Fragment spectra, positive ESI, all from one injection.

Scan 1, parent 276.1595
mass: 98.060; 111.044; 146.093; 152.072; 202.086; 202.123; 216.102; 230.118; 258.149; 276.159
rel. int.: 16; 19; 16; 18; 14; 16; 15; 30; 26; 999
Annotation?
Composition C16H22NO3+; not identified further. (p = 0.98). RT 106 s.
Peaks: 98.060: C5H8NO+ | 111.044: C6H7O2+ | 152.072: C8H10NO2+ | 202.086: C12H12NO2+ (loss of C4H10O) | 202.123: C13H16NO+ (loss of C3H6O2) | 230.118: C14H16NO2+ (loss of C2H6O) | 258.149: C16H20NO2+ (loss of H2O) | 276.159: C16H22NO3+ (precursor)

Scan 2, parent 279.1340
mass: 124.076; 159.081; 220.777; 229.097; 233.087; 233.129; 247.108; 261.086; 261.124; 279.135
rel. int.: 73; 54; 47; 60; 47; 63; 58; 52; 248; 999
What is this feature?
Composition C14H19N2O4+; not identified further. (p = 0.95). RT 110 s.
Peaks: 124.076: C7H10NO+ | 159.081: C11H11O+ | 229.097: C13H13N2O2+ (loss of CH6O2) | 233.129: C13H17N2O2+ (loss of CH2O2) | 247.108: C13H15N2O3+ (loss of CH4O) | 261.124: C14H17N2O3+ (loss of H2O) | 279.135: C14H19N2O4+ (precursor)

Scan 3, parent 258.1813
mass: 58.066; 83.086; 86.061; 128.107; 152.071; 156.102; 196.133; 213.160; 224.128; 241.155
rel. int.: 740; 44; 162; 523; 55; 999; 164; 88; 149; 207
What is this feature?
Composition C12H24N3O3+; not identified further. (p = 0.99). RT 110 s.
Peaks: 58.066: C3H8N+ | 83.086: C6H11+ | 86.061: C4H8NO+ | 128.107: C7H14NO+ | 156.102: C8H14NO2+ | 196.133: C11H18NO2+ (loss of CH6N2O) | 213.160: C11H21N2O2+ (loss of CH3NO) | 241.155: C12H21N2O3+ (loss of NH3)

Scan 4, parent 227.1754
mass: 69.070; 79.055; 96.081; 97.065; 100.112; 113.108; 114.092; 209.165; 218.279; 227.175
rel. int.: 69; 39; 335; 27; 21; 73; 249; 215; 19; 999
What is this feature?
Composition C12H23N2O2+; not identified further. (p = 0.99). RT 112 s.
Peaks: 69.070: C5H9+ | 79.055: C6H7+ | 96.081: C6H10N+ | 97.065: C6H9O+ | 100.112: C6H14N+ | 113.108: C6H13N2+ | 114.092: C6H12NO+ | 209.165: C12H21N2O+ (loss of H2O) | 227.175: C12H23N2O2+ (precursor)

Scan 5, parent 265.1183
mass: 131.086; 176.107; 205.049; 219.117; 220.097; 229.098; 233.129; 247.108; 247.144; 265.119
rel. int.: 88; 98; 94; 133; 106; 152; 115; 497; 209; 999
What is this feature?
Composition C13H17N2O4+; not identified further. (p = 0.99). RT 113 s.
Peaks: 131.086: C10H11+ | 176.107: C11H14NO+ (loss of C2H3NO3) | 205.049: C11H9O4+ (loss of C2H8N2) | 220.097: C12H14NO3+ (loss of CH3NO) | 229.098: C13H13N2O2+ (loss of 2 H2O) | 247.108: C13H15N2O3+ (loss of H2O) | 265.119: C13H17N2O4+ (precursor)

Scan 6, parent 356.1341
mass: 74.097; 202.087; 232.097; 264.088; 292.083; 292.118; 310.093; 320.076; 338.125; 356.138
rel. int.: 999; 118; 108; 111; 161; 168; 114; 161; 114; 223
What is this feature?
Composition C16H22NO8+; not identified further. (p = 0.94). RT 116 s.
Peaks: 74.097: C4H12N+ | 202.087: C12H12NO2+ | 232.097: C13H14NO3+ | 264.088: C13H14NO5+ (loss of C3H8O3) | 292.083: C14H14NO6+ (loss of C2H8O2) | 292.118: C15H18NO5+ (loss of CH2O2 + H2O) | 310.093: C14H16NO7+ (loss of C2H6O) | 338.125: C16H20NO7+ (loss of H2O) | 356.138: C16H22NO8+ (precursor)

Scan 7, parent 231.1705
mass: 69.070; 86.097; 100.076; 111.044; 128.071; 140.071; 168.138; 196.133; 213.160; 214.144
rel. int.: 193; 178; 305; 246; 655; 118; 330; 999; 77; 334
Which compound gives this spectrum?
C11H23N2O3+; most likely C11H22N2O3 as [M+H]+. No structure assigned. Class: Fatty Acyls. (p = 0.88). RT 117 s.
Peaks: 69.070: C5H9+ | 86.097: C5H12N+ | 100.076: C5H10NO+ | 111.044: C6H7O2+ | 128.071: C6H10NO2+ | 168.138: C10H18NO+ (loss of CH5NO2) | 196.133: C11H18NO2+ (loss of H2O + NH3) | 213.160: C11H21N2O2+ (loss of H2O) | 214.144: C11H20NO3+ (loss of NH3)

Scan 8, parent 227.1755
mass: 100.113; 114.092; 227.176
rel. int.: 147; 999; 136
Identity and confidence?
Composition C12H23N2O2+; not identified further. (p = 0.99). RT 118 s.
Peaks: 100.113: C6H14N+ | 114.092: C6H12NO+ | 227.176: C12H23N2O2+ (precursor)

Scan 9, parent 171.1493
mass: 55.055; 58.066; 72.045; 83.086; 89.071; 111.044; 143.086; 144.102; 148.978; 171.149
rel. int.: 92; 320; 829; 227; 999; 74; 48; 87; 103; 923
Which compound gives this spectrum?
C9H19N2O+; most likely C9H18N2O as [M+H]+. No structure assigned. (p = 0.95). RT 118 s.
Peaks: 55.055: C4H7+ | 58.066: C3H8N+ | 72.045: C3H6NO+ (loss of C6H13N) | 83.086: C6H11+ (loss of C3H8N2O) | 89.071: C3H9N2O+ (loss of C6H10) | 171.149: C9H19N2O+ (precursor)
Ranked candidates for C9H18N2O [M+H]+: 0.44 3-Cyclohexyl-1,1-dimethylurea, CN(C)C(=O)NC1CCCCC1 | 0.56 other

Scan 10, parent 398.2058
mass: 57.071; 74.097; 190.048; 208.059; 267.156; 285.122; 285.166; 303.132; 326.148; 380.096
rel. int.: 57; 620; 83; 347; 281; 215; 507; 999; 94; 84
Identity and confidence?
No annotation. RT 119 s.

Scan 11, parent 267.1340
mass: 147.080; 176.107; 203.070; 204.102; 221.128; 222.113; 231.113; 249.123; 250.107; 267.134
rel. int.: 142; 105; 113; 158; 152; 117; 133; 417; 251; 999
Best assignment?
Composition C13H19N2O4+; not identified further. (p = 0.98). RT 119 s.
Peaks: 147.080: C10H11O+ | 176.107: C11H14NO+ (loss of C2H5NO3) | 203.070: C12H11O3+ (loss of CH8N2O) | 204.102: C12H14NO2+ (loss of CH5NO2) | 222.113: C12H16NO3+ (loss of CH3NO) | 231.113: C13H15N2O2+ (loss of 2 H2O) | 249.123: C13H17N2O3+ (loss of H2O) | 250.107: C13H16NO4+ (loss of NH3) | 267.134: C13H19N2O4+ (precursor)

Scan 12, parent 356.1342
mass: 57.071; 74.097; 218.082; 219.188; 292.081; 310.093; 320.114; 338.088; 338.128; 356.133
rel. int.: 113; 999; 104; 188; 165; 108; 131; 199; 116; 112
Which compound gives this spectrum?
Composition C16H22NO8+; not identified further. (p = 0.94). RT 125 s.
Peaks: 57.071: C4H9+ | 74.097: C4H12N+ | 218.082: C12H12NO3+ | 310.093: C14H16NO7+ (loss of C2H6O) | 320.114: C16H18NO6+ (loss of 2 H2O) | 356.133: C16H22NO8+ (precursor)

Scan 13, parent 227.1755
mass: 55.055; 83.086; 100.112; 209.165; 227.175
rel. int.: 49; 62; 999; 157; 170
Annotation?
Composition C12H23N2O2+; not identified further. (p = 1.00). RT 131 s.
Peaks: 55.055: C4H7+ | 83.086: C6H11+ | 100.112: C6H14N+ | 209.165: C12H21N2O+ (loss of H2O) | 227.175: C12H23N2O2+ (precursor)

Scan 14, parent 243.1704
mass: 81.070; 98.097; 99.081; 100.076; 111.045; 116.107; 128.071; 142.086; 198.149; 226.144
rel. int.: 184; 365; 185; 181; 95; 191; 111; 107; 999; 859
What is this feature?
Composition C12H23N2O3+; not identified further. (p = 1.00). RT 133 s.
Peaks: 81.070: C6H9+ | 98.097: C6H12N+ | 99.081: C6H11O+ | 100.076: C5H10NO+ | 111.045: C6H7O2+ | 116.107: C6H14NO+ | 128.071: C6H10NO2+ | 142.086: C7H12NO2+ | 198.149: C11H20NO2+ (loss of CH3NO) | 226.144: C12H20NO3+ (loss of NH3)

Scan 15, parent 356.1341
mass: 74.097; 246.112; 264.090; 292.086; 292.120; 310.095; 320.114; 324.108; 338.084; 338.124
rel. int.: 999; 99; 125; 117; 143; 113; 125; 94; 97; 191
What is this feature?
Composition C16H22NO8+; not identified further. (p = 0.94). RT 142 s.
Peaks: 74.097: C4H12N+ | 320.114: C16H18NO6+ (loss of 2 H2O) | 324.108: C15H18NO7+ (loss of CH4O) | 338.124: C16H20NO7+ (loss of H2O)

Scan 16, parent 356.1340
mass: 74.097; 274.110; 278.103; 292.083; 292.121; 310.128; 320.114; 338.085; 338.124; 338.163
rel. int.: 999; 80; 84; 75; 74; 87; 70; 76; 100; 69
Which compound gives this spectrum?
C16H22NO8+; most likely C16H21NO8 as [M+H]+. No structure assigned. (p = 0.84). RT 147 s.
Peaks: 74.097: C4H12N+ | 278.103: C14H16NO5+ (loss of C2H6O3) | 292.083: C14H14NO6+ (loss of C2H8O2) | 320.114: C16H18NO6+ (loss of 2 H2O) | 338.124: C16H20NO7+ (loss of H2O)

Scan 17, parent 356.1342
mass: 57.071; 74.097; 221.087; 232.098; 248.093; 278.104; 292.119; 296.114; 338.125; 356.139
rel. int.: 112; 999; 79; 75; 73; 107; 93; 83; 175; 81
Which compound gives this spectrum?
Composition C16H22NO8+; not identified further. (p = 0.91). RT 159 s.
Peaks: 57.071: C4H9+ | 74.097: C4H12N+ | 232.098: C13H14NO3+ | 248.093: C13H14NO4+ | 278.104: C14H16NO5+ (loss of C2H6O3) | 292.119: C15H18NO5+ (loss of CH2O2 + H2O) | 296.114: C14H18NO6+ (loss of C2H4O2) | 338.125: C16H20NO7+ (loss of H2O)

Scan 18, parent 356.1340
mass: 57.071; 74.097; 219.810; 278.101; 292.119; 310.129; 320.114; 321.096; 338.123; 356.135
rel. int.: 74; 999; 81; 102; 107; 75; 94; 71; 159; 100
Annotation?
Composition C16H22NO8+; not identified further. (p = 0.98). RT 169 s.
Peaks: 57.071: C4H9+ | 74.097: C4H12N+ | 292.119: C15H18NO5+ (loss of CH2O2 + H2O) | 310.129: C15H20NO6+ (loss of CH2O2) | 320.114: C16H18NO6+ (loss of 2 H2O) | 356.135: C16H22NO8+ (precursor)

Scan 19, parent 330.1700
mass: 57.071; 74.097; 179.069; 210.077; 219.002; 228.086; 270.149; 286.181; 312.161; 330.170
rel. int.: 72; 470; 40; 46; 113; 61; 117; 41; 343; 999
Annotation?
C19H24NO4+; most likely C19H23NO4 as [M+H]+. No structure assigned. (p = 0.77). RT 173 s.
Peaks: 57.071: C4H9+ | 74.097: C4H12N+ | 210.077: C10H12NO4+ | 270.149: C17H20NO2+ (loss of C2H4O2) | 286.181: C18H24NO2+ (loss of CO2) | 312.161: C19H22NO3+ (loss of H2O) | 330.170: C19H24NO4+ (precursor)
Ranked candidates for C19H23NO4 [M+H]+: 0.30 Naloxol, C=CCN1CCC23c4c5ccc(O)c4OC2C(O)CCC3(O)C1C5 | 0.07 CCOc1ccc2c3c1OC1C(=O)CCC4(O)C(C2)N(C)CCC314 | 0.05 CCN1CCC23c4c5ccc(OC)c4OC2C(=O)CCC3(O)C1C5 | 0.04 COc1ccc2c3c1OC1C(=O)CCC4(O)C(C2)N(C)CCCC314 | 0.54 other

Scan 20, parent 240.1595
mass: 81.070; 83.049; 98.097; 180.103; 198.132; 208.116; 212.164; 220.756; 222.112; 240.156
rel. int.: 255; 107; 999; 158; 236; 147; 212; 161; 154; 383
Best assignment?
Composition C13H22NO3+; not identified further. (p = 1.00). RT 219 s.
Peaks: 81.070: C6H9+ | 83.049: C5H7O+ | 98.097: C6H12N+ | 180.103: C10H14NO2+ (loss of C3H8O) | 212.164: C12H22NO2+ (loss of CO)

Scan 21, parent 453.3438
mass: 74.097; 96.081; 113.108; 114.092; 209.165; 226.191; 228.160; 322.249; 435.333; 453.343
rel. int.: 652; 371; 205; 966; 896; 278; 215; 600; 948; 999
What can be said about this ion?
Composition C24H45N4O4+; not identified further. (p = 0.99). RT 228 s.
Peaks: 74.097: C4H12N+ | 96.081: C6H10N+ | 113.108: C6H13N2+ | 114.092: C6H12NO+ | 209.165: C12H21N2O+ | 228.160: C12H22NO3+ | 322.249: C18H32N3O2+ | 453.343: C24H45N4O4+ (precursor)

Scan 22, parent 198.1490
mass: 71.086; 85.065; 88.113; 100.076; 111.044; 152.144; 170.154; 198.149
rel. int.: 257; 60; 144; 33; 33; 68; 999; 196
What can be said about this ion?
Composition C11H20NO2+; not identified further. (p = 1.00). RT 278 s.
Peaks: 71.086: C5H11+ | 85.065: C5H9O+ | 88.113: C5H14N+ | 152.144: C10H18N+ (loss of CH2O2) | 170.154: C10H20NO+ (loss of CO) | 198.149: C11H20NO2+ (precursor)

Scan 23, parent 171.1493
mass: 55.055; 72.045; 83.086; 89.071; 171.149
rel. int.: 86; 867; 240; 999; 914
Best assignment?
C9H19N2O+; most likely C9H18N2O as [M+H]+. No structure assigned. (p = 0.91). RT 282 s.
Peaks: 55.055: C4H7+ | 72.045: C3H6NO+ (loss of C6H13N) | 83.086: C6H11+ (loss of C3H8N2O) | 89.071: C3H9N2O+ (loss of C6H10) | 171.149: C9H19N2O+ (precursor)
Ranked candidates for C9H18N2O [M+H]+: 0.14 3-Cyclohexyl-1,1-dimethylurea, CN(C)C(=O)NC1CCCCC1 | 0.86 other

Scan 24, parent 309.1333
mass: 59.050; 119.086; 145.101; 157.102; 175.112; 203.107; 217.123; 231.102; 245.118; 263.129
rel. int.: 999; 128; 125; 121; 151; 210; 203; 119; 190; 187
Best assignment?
C16H21O6+; most likely C16H20O6 as [M+H]+. No structure assigned. (p = 0.95). RT 285 s.
Peaks: 59.050: C3H7O+ | 119.086: C9H11+ | 145.101: C11H13+ | 157.102: C12H13+ | 175.112: C12H15O+ | 203.107: C13H15O2+ | 217.123: C14H17O2+ (loss of C2H4O4) | 231.102: C14H15O3+ (loss of C2H6O3) | 245.118: C15H17O3+ (loss of CH2O2 + H2O) | 263.129: C15H19O4+ (loss of CH2O2)

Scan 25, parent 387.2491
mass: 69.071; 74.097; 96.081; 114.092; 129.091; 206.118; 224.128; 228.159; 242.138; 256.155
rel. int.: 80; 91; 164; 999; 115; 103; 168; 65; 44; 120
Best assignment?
C19H35N2O6+; most likely C19H34N2O6 as [M+H]+. No structure assigned. (p = 0.97). RT 290 s.
Peaks: 69.071: C5H9+ | 74.097: C4H12N+ | 96.081: C6H10N+ | 114.092: C6H12NO+ | 129.091: C7H13O2+ | 206.118: C12H16NO2+ | 224.128: C12H18NO3+ | 228.159: C12H22NO3+ | 256.155: C13H22NO4+

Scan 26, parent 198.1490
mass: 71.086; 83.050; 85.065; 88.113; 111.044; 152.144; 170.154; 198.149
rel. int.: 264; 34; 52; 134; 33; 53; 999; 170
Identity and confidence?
Composition C11H20NO2+; not identified further. (p = 1.00). RT 296 s.
Peaks: 71.086: C5H11+ | 85.065: C5H9O+ | 88.113: C5H14N+ | 152.144: C10H18N+ (loss of CH2O2) | 170.154: C10H20NO+ (loss of CO) | 198.149: C11H20NO2+ (precursor)

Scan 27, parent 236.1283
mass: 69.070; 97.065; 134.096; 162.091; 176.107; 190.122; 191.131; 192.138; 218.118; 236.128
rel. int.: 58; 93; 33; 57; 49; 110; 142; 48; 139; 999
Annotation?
Composition C13H18NO3+; not identified further. (p = 1.00). RT 296 s.
Peaks: 69.070: C5H9+ | 97.065: C6H9O+ | 134.096: C9H12N+ | 176.107: C11H14NO+ (loss of C2H4O2) | 191.131: C12H17NO+• | 192.138: C12H18NO+ (loss of CO2) | 218.118: C13H16NO2+ (loss of H2O) | 236.128: C13H18NO3+ (precursor)

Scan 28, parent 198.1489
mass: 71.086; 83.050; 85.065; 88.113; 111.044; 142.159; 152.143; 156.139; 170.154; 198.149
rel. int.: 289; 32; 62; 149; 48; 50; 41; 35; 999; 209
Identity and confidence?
Composition C11H20NO2+; not identified further. (p = 1.00). RT 303 s.
Peaks: 71.086: C5H11+ | 85.065: C5H9O+ | 88.113: C5H14N+ | 111.044: C6H7O2+ (loss of C5H13N) | 142.159: C9H20N+ (loss of C2O2) | 152.143: C10H18N+ (loss of CH2O2) | 170.154: C10H20NO+ (loss of CO) | 198.149: C11H20NO2+ (precursor)

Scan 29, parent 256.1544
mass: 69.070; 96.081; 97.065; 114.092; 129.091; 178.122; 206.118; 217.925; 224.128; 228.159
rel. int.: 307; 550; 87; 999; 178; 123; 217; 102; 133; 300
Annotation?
Composition C13H22NO4+; not identified further. (p = 1.00). RT 326 s.
Peaks: 69.070: C5H9+ | 96.081: C6H10N+ | 97.065: C6H9O+ | 114.092: C6H12NO+ | 129.091: C7H13O2+ | 178.122: C11H16NO+ (loss of C2H6O3) | 206.118: C12H16NO2+ (loss of CH6O2) | 224.128: C12H18NO3+ (loss of CH4O) | 228.159: C12H22NO3+ (loss of CO)

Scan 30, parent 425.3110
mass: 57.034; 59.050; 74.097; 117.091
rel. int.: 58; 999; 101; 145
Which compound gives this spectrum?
[M+H]+ of C21H44O8: PPG (7), CC(O)COC(C)COC(C)COC(C)COC(C)COC(C)COC(C)CO. (p = 0.96). RT 376 s.
Peaks: 57.034: C3H5O+ | 59.050: C3H7O+ | 117.091: C6H13O2+
Ranked candidates for C21H44O8 [M+H]+: 0.96 PPG (7), CC(O)COC(C)COC(C)COC(C)COC(C)COC(C)COC(C)CO | 0.04 other

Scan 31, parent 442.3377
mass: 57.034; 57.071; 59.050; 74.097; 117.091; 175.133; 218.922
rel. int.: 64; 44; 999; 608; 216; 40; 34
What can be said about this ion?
Composition C21H48NO8+; not identified further. (p = 0.93). RT 377 s.
Peaks: 57.034: C3H5O+ | 57.071: C4H9+ | 59.050: C3H7O+ | 117.091: C6H13O2+ | 175.133: C9H19O3+

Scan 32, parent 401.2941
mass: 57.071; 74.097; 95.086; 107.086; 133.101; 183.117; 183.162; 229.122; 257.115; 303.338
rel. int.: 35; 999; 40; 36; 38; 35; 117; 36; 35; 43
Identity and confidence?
No annotation. RT 413 s.

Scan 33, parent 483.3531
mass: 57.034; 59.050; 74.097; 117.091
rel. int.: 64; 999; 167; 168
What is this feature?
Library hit: PPG (8); C24H50O9; [M+H]+; CC(O)COC(C)COC(C)COC(C)COC(C)COC(C)COC(C)COC(C)CO. RT 415 s.
Peaks: 57.034: C3H5O+ | 59.050: C3H7O+ | 117.091: C6H13O2+

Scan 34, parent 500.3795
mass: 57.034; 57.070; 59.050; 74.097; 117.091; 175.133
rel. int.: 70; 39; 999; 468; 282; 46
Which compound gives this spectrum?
Composition C24H54NO9+; not identified further. (p = 0.97). RT 416 s.
Peaks: 57.034: C3H5O+ | 59.050: C3H7O+ | 117.091: C6H13O2+ | 175.133: C9H19O3+

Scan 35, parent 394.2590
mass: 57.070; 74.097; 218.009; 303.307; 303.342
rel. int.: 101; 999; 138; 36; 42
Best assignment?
Composition C22H36NO5+; not identified further. (p = 1.00). RT 437 s.
Peaks: 57.070: C4H9+ | 74.097: C4H12N+

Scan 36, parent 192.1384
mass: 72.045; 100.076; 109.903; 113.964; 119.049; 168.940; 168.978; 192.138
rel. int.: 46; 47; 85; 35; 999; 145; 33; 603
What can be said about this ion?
Composition C12H18NO+; not identified further. (p = 1.00). RT 438 s.
Peaks: 72.045: C3H6NO+ | 100.076: C5H10NO+ (loss of C7H8) | 119.049: C8H7O+ (loss of C4H11N) | 192.138: C12H18NO+ (precursor)

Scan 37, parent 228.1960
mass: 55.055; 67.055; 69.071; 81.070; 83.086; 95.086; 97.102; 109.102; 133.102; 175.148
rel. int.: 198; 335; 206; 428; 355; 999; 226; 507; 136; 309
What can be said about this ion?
Composition C13H26NO2+; not identified further. (p = 1.00). RT 442 s.
Peaks: 55.055: C4H7+ | 67.055: C5H7+ | 69.071: C5H9+ | 81.070: C6H9+ | 83.086: C6H11+ | 95.086: C7H11+ | 97.102: C7H13+ | 109.102: C8H13+ | 133.102: C10H13+ (loss of C3H13NO2) | 175.148: C13H19+ (loss of 2 H2O + NH3)

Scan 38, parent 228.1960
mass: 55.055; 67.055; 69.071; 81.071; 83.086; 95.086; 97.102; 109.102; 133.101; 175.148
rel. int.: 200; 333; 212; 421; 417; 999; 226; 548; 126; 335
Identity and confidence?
Composition C13H26NO2+; not identified further. Class: Fatty Acyls. (p = 1.00). RT 447 s.
Peaks: 55.055: C4H7+ | 67.055: C5H7+ | 69.071: C5H9+ | 81.071: C6H9+ | 83.086: C6H11+ | 95.086: C7H11+ | 97.102: C7H13+ | 109.102: C8H13+ | 133.101: C10H13+ (loss of C3H13NO2) | 175.148: C13H19+ (loss of 2 H2O + NH3)

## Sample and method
Source given for the study: environmental samples
Mass spectrometer: Q Exactive HF
Preparation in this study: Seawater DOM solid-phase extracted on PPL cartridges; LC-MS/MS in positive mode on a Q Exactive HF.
Run details: extract: PPL solid-phase extraction; setting: ocean cast 43; method: LC-MS/MS positive mode, Q Exactive HF; material: seawater dissolved organic matter
Study: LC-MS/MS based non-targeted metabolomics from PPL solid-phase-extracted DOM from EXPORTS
Keywords: DOM, LC-MS/MS
